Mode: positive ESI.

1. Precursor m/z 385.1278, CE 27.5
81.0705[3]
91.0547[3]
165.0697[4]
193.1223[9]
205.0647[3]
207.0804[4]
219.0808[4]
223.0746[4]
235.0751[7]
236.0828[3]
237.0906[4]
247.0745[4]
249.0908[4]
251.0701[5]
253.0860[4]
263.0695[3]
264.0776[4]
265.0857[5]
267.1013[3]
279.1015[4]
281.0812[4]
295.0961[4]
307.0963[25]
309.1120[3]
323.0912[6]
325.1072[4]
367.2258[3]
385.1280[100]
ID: Ion C21H21O7+, likely [M+H]+ of C21H20O7; structure open.
Candidates for C21H20O7 [M+H]+, with the chance of each: 0.11 COc1cc(-c2c3c(cc4c2OCO4)CC2COC(=O)C2C3)cc(OC)c1O | 0.11 COc1cc2c(c(OC)c1O)-c1cc3c(cc1CC1COC(=O)C1C2)OCO3 | 0.78 none of these
Assigned peaks: 81.0705 = C6H9+ | 91.0547 = C7H7+ | 165.0697 = C13H9+ | 205.0647 = C15H9O+ | 207.0804 = C15H11O+ | 219.0808 = C16H11O+ | 223.0746 = C15H11O2+ | 235.0751 = C16H11O2+ | 236.0828 = C16H12O2+• | 237.0906 = C16H13O2+ | 247.0745 = C17H11O2+ | 249.0908 = C17H13O2+ | 251.0701 = C16H11O3+ | 253.0860 = C16H13O3+ | 263.0695 = C17H11O3+ | 264.0776 = C17H12O3+• | 265.0857 = C17H13O3+ | 267.1013 = C17H15O3+ | 279.1015 = C18H15O3+ | 281.0812 = C17H13O4+ | 295.0961 = C18H15O4+ (loss of C3H6O3) | 307.0963 = C19H15O4+ (loss of C2H6O3) | 309.1120 = C19H17O4+ (loss of C2H4O3) | 323.0912 = C19H15O5+ (loss of C2H6O2) | 325.1072 = C19H17O5+ (loss of C2H4O2) | 385.1280 = C21H21O7+ (precursor)

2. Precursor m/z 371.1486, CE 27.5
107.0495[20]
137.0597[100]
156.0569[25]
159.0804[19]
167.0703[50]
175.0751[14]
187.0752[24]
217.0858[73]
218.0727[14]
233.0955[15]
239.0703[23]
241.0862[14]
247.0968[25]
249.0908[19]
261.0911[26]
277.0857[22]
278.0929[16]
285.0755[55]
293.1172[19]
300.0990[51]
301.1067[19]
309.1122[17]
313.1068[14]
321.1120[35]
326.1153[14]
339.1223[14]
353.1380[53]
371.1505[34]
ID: Ion formula C21H23O6+; adduct and structure open.
Assigned peaks: 107.0495 = C7H7O+ | 137.0597 = C8H9O2+ | 156.0569 = C11H8O+• | 159.0804 = C11H11O+ | 167.0703 = C9H11O3+ | 175.0751 = C11H11O2+ | 187.0752 = C12H11O2+ | 217.0858 = C13H13O3+ | 218.0727 = C16H10O+• | 233.0955 = C17H13O+ | 239.0703 = C15H11O3+ | 241.0862 = C15H13O3+ | 247.0968 = C14H15O4+ | 249.0908 = C17H13O2+ | 261.0911 = C18H13O2+ | 277.0857 = C18H13O3+ (loss of C3H10O3) | 285.0755 = C16H13O5+ (loss of C5H10O) | 293.1172 = C19H17O3+ (loss of C2H6O3) | 300.0990 = C17H16O5+• | 301.1067 = C17H17O5+ (loss of C4H6O) | 309.1122 = C19H17O4+ (loss of C2H6O2) | 313.1068 = C18H17O5+ (loss of C3H6O) | 321.1120 = C20H17O4+ (loss of CH6O2) | 326.1153 = C19H18O5+• | 339.1223 = C20H19O5+ (loss of CH4O) | 353.1380 = C21H21O5+ (loss of H2O) | 371.1505 = C21H23O6+ (precursor)

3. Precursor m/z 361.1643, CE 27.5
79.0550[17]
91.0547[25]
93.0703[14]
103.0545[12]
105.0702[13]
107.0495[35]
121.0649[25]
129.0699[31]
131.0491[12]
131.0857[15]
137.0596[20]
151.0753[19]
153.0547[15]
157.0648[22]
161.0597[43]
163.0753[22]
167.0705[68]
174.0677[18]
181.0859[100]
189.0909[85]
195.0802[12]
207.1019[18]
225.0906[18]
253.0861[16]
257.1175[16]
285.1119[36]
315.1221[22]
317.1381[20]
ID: Ion formula C20H25O6+; adduct and structure open.
Assigned peaks: 79.0550 = C6H7+ | 91.0547 = C7H7+ | 93.0703 = C7H9+ | 103.0545 = C8H7+ | 105.0702 = C8H9+ | 107.0495 = C7H7O+ | 121.0649 = C8H9O+ | 129.0699 = C10H9+ | 131.0491 = C9H7O+ | 131.0857 = C10H11+ | 137.0596 = C8H9O2+ | 151.0753 = C9H11O2+ | 153.0547 = C8H9O3+ | 157.0648 = C11H9O+ | 161.0597 = C10H9O2+ | 163.0753 = C10H11O2+ | 167.0705 = C9H11O3+ | 174.0677 = C11H10O2+• | 181.0859 = C10H13O3+ | 189.0909 = C12H13O2+ | 195.0802 = C14H11O+ | 207.1019 = C12H15O3+ | 225.0906 = C15H13O2+ | 257.1175 = C16H17O3+ | 285.1119 = C17H17O4+ (loss of C3H8O2) | 315.1221 = C18H19O5+ (loss of C2H6O) | 317.1381 = C18H21O5+ (loss of C2H4O)

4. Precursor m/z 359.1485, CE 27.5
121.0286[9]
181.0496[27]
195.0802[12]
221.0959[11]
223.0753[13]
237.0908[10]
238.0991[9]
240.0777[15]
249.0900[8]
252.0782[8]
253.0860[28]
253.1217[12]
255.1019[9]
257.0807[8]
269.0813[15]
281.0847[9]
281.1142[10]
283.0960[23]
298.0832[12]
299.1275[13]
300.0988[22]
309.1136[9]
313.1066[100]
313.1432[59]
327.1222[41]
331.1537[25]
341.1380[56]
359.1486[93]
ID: Ion C20H23O6+, likely [M+H]+ of C20H22O6; structure open.
Candidates for C20H22O6 [M+H]+, with the chance of each: 0.44 COc1cc(-c2cc3cc(CCCO)cc(OC)c3o2)cc(OC)c1O | 0.56 none of these
Assigned peaks: 121.0286 = C7H5O2+ | 181.0496 = C9H9O4+ | 195.0802 = C14H11O+ | 221.0959 = C16H13O+ | 223.0753 = C15H11O2+ | 237.0908 = C16H13O2+ | 240.0777 = C15H12O3+• | 253.0860 = C16H13O3+ | 253.1217 = C17H17O2+ | 255.1019 = C16H15O3+ | 257.0807 = C15H13O4+ | 269.0813 = C16H13O4+ (loss of C4H10O2) | 283.0960 = C17H15O4+ (loss of C3H8O2) | 298.0832 = C17H14O5+• | 299.1275 = C18H19O4+ (loss of C2H4O2) | 300.0988 = C17H16O5+• | 313.1066 = C18H17O5+ (loss of C2H6O) | 313.1432 = C19H21O4+ (loss of CH2O2) | 327.1222 = C19H19O5+ (loss of CH4O) | 331.1537 = C19H23O5+ (loss of CO) | 341.1380 = C20H21O5+ (loss of H2O) | 359.1486 = C20H23O6+ (precursor)

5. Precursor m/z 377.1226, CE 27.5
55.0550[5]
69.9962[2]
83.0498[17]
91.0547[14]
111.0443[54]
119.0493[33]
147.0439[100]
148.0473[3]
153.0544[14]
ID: Ion formula C19H21O8+; adduct and structure open. Likely class: Cinnamic acids and derivatives.
Assigned peaks: 55.0550 = C4H7+ | 83.0498 = C5H7O+ | 91.0547 = C7H7+ | 111.0443 = C6H7O2+ | 119.0493 = C8H7O+ | 147.0439 = C9H7O2+ | 153.0544 = C8H9O3+

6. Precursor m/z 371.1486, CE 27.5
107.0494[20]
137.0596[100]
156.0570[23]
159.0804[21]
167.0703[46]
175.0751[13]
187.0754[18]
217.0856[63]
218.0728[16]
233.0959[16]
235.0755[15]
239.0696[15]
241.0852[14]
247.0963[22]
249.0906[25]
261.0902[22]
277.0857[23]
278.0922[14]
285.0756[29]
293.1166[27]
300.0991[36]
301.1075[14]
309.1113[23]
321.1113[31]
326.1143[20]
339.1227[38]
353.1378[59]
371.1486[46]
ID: Ion formula C21H23O6+; adduct and structure open.
Assigned peaks: 107.0494 = C7H7O+ | 137.0596 = C8H9O2+ | 156.0570 = C11H8O+• | 159.0804 = C11H11O+ | 167.0703 = C9H11O3+ | 175.0751 = C11H11O2+ | 187.0754 = C12H11O2+ | 217.0856 = C13H13O3+ | 218.0728 = C16H10O+• | 233.0959 = C17H13O+ | 235.0755 = C16H11O2+ | 239.0696 = C15H11O3+ | 241.0852 = C15H13O3+ | 247.0963 = C14H15O4+ | 249.0906 = C17H13O2+ | 261.0902 = C18H13O2+ | 277.0857 = C18H13O3+ (loss of C3H10O3) | 285.0756 = C16H13O5+ (loss of C5H10O) | 293.1166 = C19H17O3+ (loss of C2H6O3) | 300.0991 = C17H16O5+• | 301.1075 = C17H17O5+ (loss of C4H6O) | 326.1143 = C19H18O5+• | 339.1227 = C20H19O5+ (loss of CH4O) | 353.1378 = C21H21O5+ (loss of H2O) | 371.1486 = C21H23O6+ (precursor)

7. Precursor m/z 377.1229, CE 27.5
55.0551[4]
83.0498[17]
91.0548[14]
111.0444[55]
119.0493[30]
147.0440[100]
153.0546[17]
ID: Ion formula C19H21O8+; adduct and structure open. Likely class: Cinnamic acids and derivatives.
Assigned peaks: 55.0551 = C4H7+ | 83.0498 = C5H7O+ | 91.0548 = C7H7+ | 111.0444 = C6H7O2+ | 119.0493 = C8H7O+ | 147.0440 = C9H7O2+ | 153.0546 = C8H9O3+

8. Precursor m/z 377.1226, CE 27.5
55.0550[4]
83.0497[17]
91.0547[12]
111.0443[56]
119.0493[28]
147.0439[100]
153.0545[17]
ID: Ion formula C19H21O8+; adduct and structure open. Likely class: Cinnamic acids and derivatives.
Assigned peaks: 55.0550 = C4H7+ | 83.0497 = C5H7O+ | 91.0547 = C7H7+ | 111.0443 = C6H7O2+ | 119.0493 = C8H7O+ | 147.0439 = C9H7O2+ | 153.0545 = C8H9O3+

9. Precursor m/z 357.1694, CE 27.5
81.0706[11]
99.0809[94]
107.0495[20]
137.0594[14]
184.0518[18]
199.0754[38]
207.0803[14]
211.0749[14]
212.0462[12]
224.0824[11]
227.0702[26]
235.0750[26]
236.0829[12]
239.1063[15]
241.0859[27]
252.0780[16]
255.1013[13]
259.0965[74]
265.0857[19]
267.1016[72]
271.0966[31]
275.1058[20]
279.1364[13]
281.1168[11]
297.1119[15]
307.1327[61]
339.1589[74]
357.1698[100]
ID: Ion formula C21H25O5+; adduct and structure open. Likely class: Diarylheptanoids.
Assigned peaks: 81.0706 = C6H9+ | 99.0809 = C6H11O+ | 107.0495 = C7H7O+ | 137.0594 = C8H9O2+ | 184.0518 = C12H8O2+• | 199.0754 = C13H11O2+ | 207.0803 = C15H11O+ | 211.0749 = C14H11O2+ | 212.0462 = C13H8O3+• | 224.0824 = C15H12O2+• | 227.0702 = C14H11O3+ | 236.0829 = C16H12O2+• | 239.1063 = C16H15O2+ | 241.0859 = C15H13O3+ | 252.0780 = C16H12O3+• | 255.1013 = C16H15O3+ | 259.0965 = C15H15O4+ (loss of C6H10O) | 267.1016 = C17H15O3+ (loss of C4H10O2) | 271.0966 = C16H15O4+ (loss of C5H10O) | 281.1168 = C18H17O3+ (loss of C3H8O2) | 297.1119 = C18H17O4+ (loss of C3H8O) | 307.1327 = C20H19O3+ (loss of CH6O2) | 339.1589 = C21H23O4+ (loss of H2O) | 357.1698 = C21H25O5+ (precursor)

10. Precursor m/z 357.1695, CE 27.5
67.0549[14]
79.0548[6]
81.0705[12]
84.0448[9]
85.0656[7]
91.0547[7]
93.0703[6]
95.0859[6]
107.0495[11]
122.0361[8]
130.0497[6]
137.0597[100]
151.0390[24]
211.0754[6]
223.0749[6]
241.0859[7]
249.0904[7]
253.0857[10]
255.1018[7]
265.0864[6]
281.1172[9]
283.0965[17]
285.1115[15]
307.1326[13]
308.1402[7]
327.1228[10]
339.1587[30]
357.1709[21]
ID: Ion formula C21H25O5+; adduct and structure open.
Assigned peaks: 67.0549 = C5H7+ | 79.0548 = C6H7+ | 81.0705 = C6H9+ | 85.0656 = C5H9O+ | 91.0547 = C7H7+ | 93.0703 = C7H9+ | 95.0859 = C7H11+ | 107.0495 = C7H7O+ | 137.0597 = C8H9O2+ | 151.0390 = C8H7O3+ | 211.0754 = C14H11O2+ | 223.0749 = C15H11O2+ | 241.0859 = C15H13O3+ | 253.0857 = C16H13O3+ | 255.1018 = C16H15O3+ | 281.1172 = C18H17O3+ (loss of C3H8O2) | 283.0965 = C17H15O4+ (loss of C4H10O) | 285.1115 = C17H17O4+ (loss of C4H8O) | 307.1326 = C20H19O3+ (loss of CH6O2) | 327.1228 = C19H19O5+ (loss of C2H6) | 339.1587 = C21H23O4+ (loss of H2O) | 357.1709 = C21H25O5+ (precursor)

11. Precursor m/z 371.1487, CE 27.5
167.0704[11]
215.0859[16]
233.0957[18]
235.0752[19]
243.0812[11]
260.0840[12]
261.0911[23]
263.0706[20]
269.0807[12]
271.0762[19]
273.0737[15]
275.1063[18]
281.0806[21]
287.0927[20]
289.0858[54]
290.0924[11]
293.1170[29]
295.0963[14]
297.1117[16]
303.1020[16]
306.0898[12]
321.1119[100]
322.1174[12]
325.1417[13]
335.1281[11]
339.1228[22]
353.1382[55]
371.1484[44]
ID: Ion formula C21H23O6+; adduct and structure open.
Assigned peaks: 167.0704 = C9H11O3+ | 233.0957 = C17H13O+ | 235.0752 = C16H11O2+ | 243.0812 = C18H11O+ | 260.0840 = C18H12O2+• | 261.0911 = C18H13O2+ | 269.0807 = C16H13O4+ | 271.0762 = C19H11O2+ | 275.1063 = C19H15O2+ (loss of C2H8O4) | 281.0806 = C17H13O4+ (loss of C4H10O2) | 289.0858 = C19H13O3+ (loss of C2H10O3) | 293.1170 = C19H17O3+ (loss of C2H6O3) | 295.0963 = C18H15O4+ (loss of C3H8O2) | 297.1117 = C18H17O4+ (loss of C3H6O2) | 303.1020 = C20H15O3+ (loss of CH8O3) | 306.0898 = C19H14O4+• | 321.1119 = C20H17O4+ (loss of CH6O2) | 335.1281 = C21H19O4+ (loss of 2 H2O) | 339.1228 = C20H19O5+ (loss of CH4O) | 353.1382 = C21H21O5+ (loss of H2O) | 371.1484 = C21H23O6+ (precursor)

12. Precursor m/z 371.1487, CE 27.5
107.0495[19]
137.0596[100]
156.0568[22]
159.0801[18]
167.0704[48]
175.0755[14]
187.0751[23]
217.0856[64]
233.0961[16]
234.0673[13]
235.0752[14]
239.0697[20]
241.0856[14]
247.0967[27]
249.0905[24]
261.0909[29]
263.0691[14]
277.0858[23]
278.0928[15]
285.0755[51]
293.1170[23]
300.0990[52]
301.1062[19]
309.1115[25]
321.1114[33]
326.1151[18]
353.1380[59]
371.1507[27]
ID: Ion formula C21H23O6+; adduct and structure open.
Assigned peaks: 107.0495 = C7H7O+ | 137.0596 = C8H9O2+ | 156.0568 = C11H8O+• | 159.0801 = C11H11O+ | 167.0704 = C9H11O3+ | 175.0755 = C11H11O2+ | 187.0751 = C12H11O2+ | 217.0856 = C13H13O3+ | 233.0961 = C17H13O+ | 234.0673 = C16H10O2+• | 235.0752 = C16H11O2+ | 239.0697 = C15H11O3+ | 241.0856 = C15H13O3+ | 247.0967 = C14H15O4+ | 249.0905 = C17H13O2+ | 261.0909 = C18H13O2+ | 277.0858 = C18H13O3+ (loss of C3H10O3) | 285.0755 = C16H13O5+ (loss of C5H10O) | 293.1170 = C19H17O3+ (loss of C2H6O3) | 300.0990 = C17H16O5+• | 309.1115 = C19H17O4+ (loss of C2H6O2) | 321.1114 = C20H17O4+ (loss of CH6O2) | 326.1151 = C19H18O5+• | 353.1380 = C21H21O5+ (loss of H2O) | 371.1507 = C21H23O6+ (precursor)

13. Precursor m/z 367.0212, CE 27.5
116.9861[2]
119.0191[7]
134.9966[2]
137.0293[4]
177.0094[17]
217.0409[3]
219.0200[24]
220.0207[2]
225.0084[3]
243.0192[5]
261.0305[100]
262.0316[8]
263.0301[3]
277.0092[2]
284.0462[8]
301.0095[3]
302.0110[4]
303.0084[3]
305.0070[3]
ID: No confident match or formula.

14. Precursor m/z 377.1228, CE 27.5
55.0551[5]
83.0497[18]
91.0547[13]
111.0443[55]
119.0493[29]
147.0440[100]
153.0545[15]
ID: Ion formula C19H21O8+; adduct and structure open. Likely class: Cinnamic acids and derivatives.
Assigned peaks: 55.0551 = C4H7+ | 83.0497 = C5H7O+ | 91.0547 = C7H7+ | 111.0443 = C6H7O2+ | 119.0493 = C8H7O+ | 147.0440 = C9H7O2+ | 153.0545 = C8H9O3+

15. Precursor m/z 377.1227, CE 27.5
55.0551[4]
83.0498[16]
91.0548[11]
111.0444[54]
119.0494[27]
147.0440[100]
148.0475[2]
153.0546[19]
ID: Ion formula C19H21O8+; adduct and structure open.
Assigned peaks: 83.0498 = C5H7O+ | 91.0548 = C7H7+ | 111.0444 = C6H7O2+ | 119.0494 = C8H7O+ | 147.0440 = C9H7O2+ | 153.0546 = C8H9O3+

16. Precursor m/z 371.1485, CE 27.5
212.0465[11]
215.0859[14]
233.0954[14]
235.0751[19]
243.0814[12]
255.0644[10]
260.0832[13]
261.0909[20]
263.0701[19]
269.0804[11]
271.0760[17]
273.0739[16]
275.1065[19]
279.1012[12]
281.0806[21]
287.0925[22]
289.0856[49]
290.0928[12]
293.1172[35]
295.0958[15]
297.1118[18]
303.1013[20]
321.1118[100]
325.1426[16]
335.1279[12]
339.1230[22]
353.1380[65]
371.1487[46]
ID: Ion C21H23O6+, likely [M+H]+ of C21H22O6; structure open.
Assigned peaks: 212.0465 = C13H8O3+• | 233.0954 = C17H13O+ | 235.0751 = C16H11O2+ | 243.0814 = C18H11O+ | 255.0644 = C15H11O4+ | 260.0832 = C18H12O2+• | 261.0909 = C18H13O2+ | 269.0804 = C16H13O4+ | 271.0760 = C19H11O2+ | 275.1065 = C19H15O2+ (loss of C2H8O4) | 279.1012 = C18H15O3+ (loss of C3H8O3) | 281.0806 = C17H13O4+ (loss of C4H10O2) | 287.0925 = C16H15O5+ (loss of C5H8O) | 289.0856 = C19H13O3+ (loss of C2H10O3) | 293.1172 = C19H17O3+ (loss of C2H6O3) | 295.0958 = C18H15O4+ (loss of C3H8O2) | 297.1118 = C18H17O4+ (loss of C3H6O2) | 303.1013 = C20H15O3+ (loss of CH8O3) | 321.1118 = C20H17O4+ (loss of CH6O2) | 335.1279 = C21H19O4+ (loss of 2 H2O) | 339.1230 = C20H19O5+ (loss of CH4O) | 353.1380 = C21H21O5+ (loss of H2O) | 371.1487 = C21H23O6+ (precursor)

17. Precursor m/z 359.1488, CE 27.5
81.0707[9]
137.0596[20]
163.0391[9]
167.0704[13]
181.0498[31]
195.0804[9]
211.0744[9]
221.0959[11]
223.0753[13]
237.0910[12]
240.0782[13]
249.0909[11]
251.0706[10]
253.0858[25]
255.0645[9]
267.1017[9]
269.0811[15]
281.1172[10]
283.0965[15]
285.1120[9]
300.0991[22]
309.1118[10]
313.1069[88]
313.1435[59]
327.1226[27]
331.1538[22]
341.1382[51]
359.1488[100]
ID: Ion C20H23O6+, likely [M+H]+ of C20H22O6; structure open. Likely class: 2-arylbenzofuran flavonoids.
Candidates for C20H22O6 [M+H]+, with the chance of each: 0.44 COc1cc(-c2cc3cc(CCCO)cc(OC)c3o2)cc(OC)c1O | 0.56 none of these
Assigned peaks: 81.0707 = C6H9+ | 137.0596 = C8H9O2+ | 163.0391 = C9H7O3+ | 167.0704 = C9H11O3+ | 181.0498 = C9H9O4+ | 195.0804 = C14H11O+ | 221.0959 = C16H13O+ | 223.0753 = C15H11O2+ | 237.0910 = C16H13O2+ | 240.0782 = C15H12O3+• | 249.0909 = C17H13O2+ | 253.0858 = C16H13O3+ | 255.0645 = C15H11O4+ | 267.1017 = C17H15O3+ (loss of C3H8O3) | 269.0811 = C16H13O4+ (loss of C4H10O2) | 281.1172 = C18H17O3+ (loss of C2H6O3) | 283.0965 = C17H15O4+ (loss of C3H8O2) | 285.1120 = C17H17O4+ (loss of C3H6O2) | 300.0991 = C17H16O5+• | 309.1118 = C19H17O4+ (loss of CH6O2) | 313.1069 = C18H17O5+ (loss of C2H6O) | 313.1435 = C19H21O4+ (loss of CH2O2) | 327.1226 = C19H19O5+ (loss of CH4O) | 331.1538 = C19H23O5+ (loss of CO) | 341.1382 = C20H21O5+ (loss of H2O) | 359.1488 = C20H23O6+ (precursor)

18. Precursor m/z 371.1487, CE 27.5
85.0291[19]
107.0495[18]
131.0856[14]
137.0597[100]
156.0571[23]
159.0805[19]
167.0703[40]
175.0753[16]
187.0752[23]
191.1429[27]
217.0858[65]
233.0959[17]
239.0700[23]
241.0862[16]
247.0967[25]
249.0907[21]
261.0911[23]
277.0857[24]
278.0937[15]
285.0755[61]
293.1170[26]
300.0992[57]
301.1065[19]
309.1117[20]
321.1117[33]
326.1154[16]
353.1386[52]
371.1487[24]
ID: Ion formula C21H23O6+; adduct and structure open.
Assigned peaks: 85.0291 = C4H5O2+ | 107.0495 = C7H7O+ | 131.0856 = C10H11+ | 137.0597 = C8H9O2+ | 156.0571 = C11H8O+• | 159.0805 = C11H11O+ | 167.0703 = C9H11O3+ | 175.0753 = C11H11O2+ | 187.0752 = C12H11O2+ | 191.1429 = C13H19O+ | 217.0858 = C13H13O3+ | 233.0959 = C17H13O+ | 239.0700 = C15H11O3+ | 241.0862 = C15H13O3+ | 247.0967 = C14H15O4+ | 249.0907 = C17H13O2+ | 261.0911 = C18H13O2+ | 277.0857 = C18H13O3+ (loss of C3H10O3) | 278.0937 = C18H14O3+• | 285.0755 = C16H13O5+ (loss of C5H10O) | 293.1170 = C19H17O3+ (loss of C2H6O3) | 300.0992 = C17H16O5+• | 301.1065 = C17H17O5+ (loss of C4H6O) | 309.1117 = C19H17O4+ (loss of C2H6O2) | 321.1117 = C20H17O4+ (loss of CH6O2) | 326.1154 = C19H18O5+• | 353.1386 = C21H21O5+ (loss of H2O) | 371.1487 = C21H23O6+ (precursor)

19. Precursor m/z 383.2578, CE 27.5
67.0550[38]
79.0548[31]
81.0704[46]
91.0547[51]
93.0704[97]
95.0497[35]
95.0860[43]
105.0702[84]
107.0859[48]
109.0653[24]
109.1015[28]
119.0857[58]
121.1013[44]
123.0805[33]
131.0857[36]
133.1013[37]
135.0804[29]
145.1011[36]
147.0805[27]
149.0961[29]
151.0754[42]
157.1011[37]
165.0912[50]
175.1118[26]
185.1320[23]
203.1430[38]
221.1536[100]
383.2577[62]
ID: Ion C25H35O3+, likely [M+H]+ of C25H34O3; structure open. Likely class: Prenol lipids.
Candidates for C25H34O3 [M+H]+, with the chance of each: 0.25 5,6-epoxy-3-hydroxy-5,6-dihydro-12'-apo-beta-caroten-12'-al, CC(C=O)=CC=CC=C(C)C=CC=C(C)C=CC12OC1(C)CC(O)CC2(C)C | 0.04 CC(C=O)=CC=CC=C(C)C=CC=C(C)C=C=C1C(C)(C)CC(O)CC1(C)O | 0.03 CC(C=CC=C(C)C=CC1=C(C)C(=O)C(O)CC1(C)C)=CC=CC=C(C)CO (in silico) | 0.68 none of these
Assigned peaks: 67.0550 = C5H7+ | 79.0548 = C6H7+ | 81.0704 = C6H9+ | 91.0547 = C7H7+ | 93.0704 = C7H9+ | 95.0497 = C6H7O+ | 95.0860 = C7H11+ | 105.0702 = C8H9+ | 107.0859 = C8H11+ | 109.0653 = C7H9O+ | 109.1015 = C8H13+ | 119.0857 = C9H11+ | 121.1013 = C9H13+ | 123.0805 = C8H11O+ | 131.0857 = C10H11+ | 133.1013 = C10H13+ | 135.0804 = C9H11O+ | 145.1011 = C11H13+ | 147.0805 = C10H11O+ | 149.0961 = C10H13O+ | 151.0754 = C9H11O2+ | 157.1011 = C12H13+ | 165.0912 = C10H13O2+ | 175.1118 = C12H15O+ | 185.1320 = C14H17+ | 203.1430 = C14H19O+ | 221.1536 = C14H21O2+ | 383.2577 = C25H35O3+ (precursor)

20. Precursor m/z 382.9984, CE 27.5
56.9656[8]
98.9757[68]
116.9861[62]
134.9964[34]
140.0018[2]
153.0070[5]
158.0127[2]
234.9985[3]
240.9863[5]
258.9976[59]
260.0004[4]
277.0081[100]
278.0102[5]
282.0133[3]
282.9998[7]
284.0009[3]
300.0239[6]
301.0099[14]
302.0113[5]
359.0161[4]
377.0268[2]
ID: Unknown.

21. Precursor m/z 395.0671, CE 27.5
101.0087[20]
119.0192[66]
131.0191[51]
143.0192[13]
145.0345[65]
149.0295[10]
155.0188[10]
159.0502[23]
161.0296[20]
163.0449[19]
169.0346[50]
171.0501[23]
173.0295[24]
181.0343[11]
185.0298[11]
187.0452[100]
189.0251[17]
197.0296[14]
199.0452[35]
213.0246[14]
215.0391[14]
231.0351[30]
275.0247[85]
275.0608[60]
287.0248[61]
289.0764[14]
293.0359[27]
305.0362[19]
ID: No confident match or formula.

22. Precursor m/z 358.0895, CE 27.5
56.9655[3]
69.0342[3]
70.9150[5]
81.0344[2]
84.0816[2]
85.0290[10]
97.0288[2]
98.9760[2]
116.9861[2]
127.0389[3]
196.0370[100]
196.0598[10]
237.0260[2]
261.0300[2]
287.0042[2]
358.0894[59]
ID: Unassigned.

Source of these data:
Source given for the study: Morella rubra
Instrument: Q Exactive
Study: Reference metabolome of Morella rubra, several tissues, redundant spectra removed
